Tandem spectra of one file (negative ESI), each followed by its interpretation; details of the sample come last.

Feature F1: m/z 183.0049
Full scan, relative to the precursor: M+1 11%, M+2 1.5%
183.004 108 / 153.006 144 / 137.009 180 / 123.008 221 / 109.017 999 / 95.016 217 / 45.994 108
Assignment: C6H4N2O5, seen as [M-H]-. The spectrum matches 2,4-Dinitrophenol, O=[N+]([O-])c1ccc(O)c([N+](=O)[O-])c1 (MSI level 2). Compound class: Phenols. RT 0.4 min.
Annotated peaks: m/z 109.017 C5H3NO2-•; m/z 183.004 precursor

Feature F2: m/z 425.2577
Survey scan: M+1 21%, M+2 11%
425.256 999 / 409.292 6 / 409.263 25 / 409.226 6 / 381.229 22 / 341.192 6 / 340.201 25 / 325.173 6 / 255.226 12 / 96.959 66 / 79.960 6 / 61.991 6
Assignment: Likely formula C20H42O7S ([M-H]-, ion C20H41O7S-). Likely class: Organic sulfuric acids and derivatives. RT 0.4 min.
Possible structures for C20H42O7S [M-H]- (probability): 2-[2-(2-tetradecoxyethoxy)ethoxy]ethyl hydrogen sulfate, CCCCCCCCCCCCCCOCCOCCOCCOS(=O)(=O)O (35%); not listed (65%)
Annotated peaks: m/z 96.959 HO4S-; m/z 381.229 C18H37O6S- loss of C2H4O; m/z 409.226 C19H37O7S- loss of CH4; m/z 425.256 precursor

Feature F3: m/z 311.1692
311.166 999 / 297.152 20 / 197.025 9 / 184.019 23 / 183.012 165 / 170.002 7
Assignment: Likely formula C17H28O3S ([M-H]-, ion C17H27O3S-). Likely class: Benzene and substituted derivatives. RT 0.4 min.
Possible structures for C17H28O3S [M-H]- (probability): 4-undecan-3-ylbenzenesulfonic acid, CCCCCCCCC(CC)c1ccc(S(=O)(=O)O)cc1 (13%); 4-undecan-6-ylbenzenesulfonic acid, CCCCCC(CCCCC)c1ccc(S(=O)(=O)O)cc1 (11%); C11-LAS, CCCCCCC(CCCC)c1ccc(S(=O)(=O)O)cc1 (7%); 4-undecan-2-ylbenzenesulfonic acid, CCCCCCCCCC(C)c1ccc(S(=O)(=O)O)cc1 (7%); not listed (62%)
Annotated peaks: m/z 183.012 C8H7O3S- loss of C9H20; m/z 184.019 C8H8O3S-•; m/z 297.152 C16H25O3S- loss of CH2; m/z 311.166 precursor

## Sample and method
Organism or sample type: Homo sapiens
Mass spectrometer: ABI Sciex 6600 TripleTOF
Study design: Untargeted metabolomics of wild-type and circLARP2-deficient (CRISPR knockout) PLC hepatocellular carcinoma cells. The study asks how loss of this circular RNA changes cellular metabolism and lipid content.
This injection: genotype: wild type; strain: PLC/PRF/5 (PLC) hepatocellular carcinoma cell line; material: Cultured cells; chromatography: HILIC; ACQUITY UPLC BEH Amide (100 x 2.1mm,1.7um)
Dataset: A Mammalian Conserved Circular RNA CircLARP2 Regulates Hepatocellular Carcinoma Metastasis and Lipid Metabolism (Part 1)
